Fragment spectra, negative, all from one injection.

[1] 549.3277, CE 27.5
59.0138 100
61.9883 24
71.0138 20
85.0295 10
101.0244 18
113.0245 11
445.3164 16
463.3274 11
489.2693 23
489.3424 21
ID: Composition C27H49O11-; not identified further. Confidence 0.98.
Annotated peaks: 463.3274 = C24H47O8- loss of C3H2O3 | 113.0245 = C5H5O3- | 101.0244 = C4H5O3- | 85.0295 = C4H5O2- | 71.0138 = C3H3O2- | 59.0138 = C2H3O2-

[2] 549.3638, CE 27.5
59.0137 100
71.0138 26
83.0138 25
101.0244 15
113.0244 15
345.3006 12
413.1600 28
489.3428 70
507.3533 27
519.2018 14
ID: Composition C28H53O10-; not identified further. Confidence 0.99.
Annotated peaks: 489.3428 = C26H49O8- loss of C2H4O2 | 113.0244 = C5H5O3- | 101.0244 = C4H5O3- | 83.0138 = C4H3O2- | 71.0138 = C3H3O2- | 59.0137 = C2H3O2-

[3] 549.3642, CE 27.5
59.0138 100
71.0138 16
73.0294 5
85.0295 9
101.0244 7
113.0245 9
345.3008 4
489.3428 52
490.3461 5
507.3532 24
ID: Composition C28H53O10-; not identified further. Confidence 0.99.
Annotated peaks: 489.3428 = C26H49O8- loss of C2H4O2 | 345.3008 = C20H41O4- | 113.0245 = C5H5O3- | 101.0244 = C4H5O3- | 85.0295 = C4H5O2- | 73.0294 = C3H5O2- | 71.0138 = C3H3O2- | 59.0138 = C2H3O2-

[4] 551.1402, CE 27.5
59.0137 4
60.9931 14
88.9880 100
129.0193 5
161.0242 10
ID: Likely formula C25H28O14 ([M-H]-, ion C25H27O14-). Confidence 0.92.
Annotated peaks: 161.0242 = C9H5O3- | 129.0193 = C5H5O4- | 88.9880 = C2HO4- | 60.9931 = CHO3- | 59.0137 = C2H3O2-

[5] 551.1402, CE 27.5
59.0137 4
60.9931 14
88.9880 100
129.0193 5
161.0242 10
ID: Likely formula C25H28O14 ([M-H]-, ion C25H27O14-). Confidence 0.92.
Annotated peaks: 161.0242 = C9H5O3- | 129.0193 = C5H5O4- | 88.9880 = C2HO4- | 60.9931 = CHO3- | 59.0137 = C2H3O2-

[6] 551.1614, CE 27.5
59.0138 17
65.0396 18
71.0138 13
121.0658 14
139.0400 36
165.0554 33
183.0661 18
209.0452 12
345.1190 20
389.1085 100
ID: Likely formula C22H32O16 ([M-H]-, ion C22H31O16-). Confidence 0.98.
Annotated peaks: 389.1085 = C16H21O11- | 345.1190 = C15H21O9- | 209.0452 = C10H9O5- | 183.0661 = C9H11O4- | 165.0554 = C9H9O3- | 139.0400 = C7H7O3- | 121.0658 = C8H9O- | 71.0138 = C3H3O2- | 65.0396 = C5H5- | 59.0138 = C2H3O2-

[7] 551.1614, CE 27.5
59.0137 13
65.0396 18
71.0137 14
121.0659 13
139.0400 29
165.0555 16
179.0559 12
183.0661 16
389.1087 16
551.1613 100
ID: Likely formula C22H32O16 ([M-H]-, ion C22H31O16-). Confidence 0.99.
Annotated peaks: 551.1613 = C22H31O16- precursor | 389.1087 = C16H21O11- | 183.0661 = C9H11O4- | 179.0559 = C6H11O6- | 165.0555 = C9H9O3- | 139.0400 = C7H7O3- | 121.0659 = C8H9O- | 71.0137 = C3H3O2- | 65.0396 = C5H5- | 59.0137 = C2H3O2-

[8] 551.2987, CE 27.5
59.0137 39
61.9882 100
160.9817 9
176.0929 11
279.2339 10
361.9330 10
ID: Not annotated.

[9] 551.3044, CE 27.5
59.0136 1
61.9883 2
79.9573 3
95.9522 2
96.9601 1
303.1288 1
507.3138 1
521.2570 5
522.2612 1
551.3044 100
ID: Unknown.

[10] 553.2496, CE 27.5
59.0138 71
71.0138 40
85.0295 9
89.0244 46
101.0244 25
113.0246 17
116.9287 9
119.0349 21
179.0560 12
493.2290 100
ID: Likely formula C22H38O12 ([M+CH3COO]-, ion C24H41O14-). Confidence 0.92.
Annotated peaks: 493.2290 = C22H37O12- loss of C2H4O2 | 179.0560 = C6H11O6- | 119.0349 = C4H7O4- | 113.0246 = C5H5O3- | 101.0244 = C4H5O3- | 89.0244 = C3H5O3- | 85.0295 = C4H5O2- | 71.0138 = C3H3O2- | 59.0138 = C2H3O2-

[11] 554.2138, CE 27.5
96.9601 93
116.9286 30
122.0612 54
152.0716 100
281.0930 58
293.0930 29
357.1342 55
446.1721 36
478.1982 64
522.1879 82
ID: Composition C28H32N3O9-; not identified further. Confidence 0.93.
Annotated peaks: 522.1879 = C27H28N3O8- loss of CH4O | 478.1982 = C26H28N3O6- loss of C2H4O3 | 446.1721 = C25H24N3O5- | 293.0930 = C17H13N2O3- | 281.0930 = C16H13N2O3- | 152.0716 = C8H10NO2- | 122.0612 = C7H8NO-

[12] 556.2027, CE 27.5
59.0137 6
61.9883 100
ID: Unassigned.

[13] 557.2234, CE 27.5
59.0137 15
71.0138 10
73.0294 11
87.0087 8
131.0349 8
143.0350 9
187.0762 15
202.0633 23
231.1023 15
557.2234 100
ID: Likely formula C26H38O13 ([M-H]-, ion C26H37O13-). Confidence 0.93.
Annotated peaks: 557.2234 = C26H37O13- precursor | 231.1023 = C14H15O3- | 202.0633 = C12H10O3-• | 187.0762 = C12H11O2- | 143.0350 = C6H7O4- | 131.0349 = C5H7O4- | 87.0087 = C3H3O3- | 73.0294 = C3H5O2- | 71.0138 = C3H3O2- | 59.0137 = C2H3O2-

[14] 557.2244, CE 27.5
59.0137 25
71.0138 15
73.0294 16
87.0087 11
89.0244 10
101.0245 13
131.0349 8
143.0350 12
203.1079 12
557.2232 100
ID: Composition C26H37O13-; not identified further. Confidence 0.97.
Annotated peaks: 557.2232 = C26H37O13- precursor | 203.1079 = C13H15O2- | 143.0350 = C6H7O4- | 131.0349 = C5H7O4- | 101.0245 = C4H5O3- | 89.0244 = C3H5O3- | 87.0087 = C3H3O3- | 73.0294 = C3H5O2- | 71.0138 = C3H3O2- | 59.0137 = C2H3O2-

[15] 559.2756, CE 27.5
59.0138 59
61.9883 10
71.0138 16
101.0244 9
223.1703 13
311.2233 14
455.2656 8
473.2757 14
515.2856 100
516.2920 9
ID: Composition C27H43O12-; not identified further. Confidence 1.00.
Annotated peaks: 515.2856 = C26H43O10- loss of CO2 | 473.2757 = C24H41O9- loss of C3H2O3 | 455.2656 = C24H39O8- | 311.2233 = C18H31O4- | 223.1703 = C14H23O2- | 101.0244 = C4H5O3- | 71.0138 = C3H3O2- | 59.0138 = C2H3O2-

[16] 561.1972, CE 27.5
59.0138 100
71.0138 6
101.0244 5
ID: Likely formula C28H34O12 ([M-H]-, ion C28H33O12-). Confidence 0.95.
Annotated peaks: 101.0244 = C4H5O3- | 71.0138 = C3H3O2- | 59.0138 = C2H3O2-

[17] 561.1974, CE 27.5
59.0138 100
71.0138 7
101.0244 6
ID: Likely formula C28H34O12 ([M-H]-, ion C28H33O12-). Confidence 0.95.
Annotated peaks: 101.0244 = C4H5O3- | 71.0138 = C3H3O2- | 59.0138 = C2H3O2-

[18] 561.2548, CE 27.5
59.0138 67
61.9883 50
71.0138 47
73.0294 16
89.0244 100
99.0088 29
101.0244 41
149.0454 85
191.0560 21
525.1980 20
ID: Composition C26H41O13-; not identified further. Confidence 0.99.
Annotated peaks: 191.0560 = C7H11O6- | 149.0454 = C5H9O5- | 101.0244 = C4H5O3- | 99.0088 = C4H3O3- | 89.0244 = C3H5O3- | 73.0294 = C3H5O2- | 71.0138 = C3H3O2- | 59.0138 = C2H3O2-

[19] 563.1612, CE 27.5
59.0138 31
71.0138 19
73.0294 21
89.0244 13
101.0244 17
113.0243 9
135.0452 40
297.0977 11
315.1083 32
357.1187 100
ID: Composition C23H31O16-; not identified further. Confidence 0.99.
Annotated peaks: 357.1187 = C16H21O9- | 315.1083 = C14H19O8- | 297.0977 = C14H17O7- | 135.0452 = C8H7O2- | 113.0243 = C5H5O3- | 101.0244 = C4H5O3- | 89.0244 = C3H5O3- | 73.0294 = C3H5O2- | 71.0138 = C3H3O2- | 59.0138 = C2H3O2-

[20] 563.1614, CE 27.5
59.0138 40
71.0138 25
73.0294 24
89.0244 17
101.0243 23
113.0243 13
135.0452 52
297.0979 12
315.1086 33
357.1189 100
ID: Composition C23H31O16-; not identified further. Confidence 0.99.
Annotated peaks: 357.1189 = C16H21O9- | 315.1086 = C14H19O8- | 297.0979 = C14H17O7- | 135.0452 = C8H7O2- | 113.0243 = C5H5O3- | 101.0243 = C4H5O3- | 89.0244 = C3H5O3- | 73.0294 = C3H5O2- | 71.0138 = C3H3O2- | 59.0138 = C2H3O2-

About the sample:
Source given for the study: Forsythia viridissima
Acquired on: Q Exactive
Study: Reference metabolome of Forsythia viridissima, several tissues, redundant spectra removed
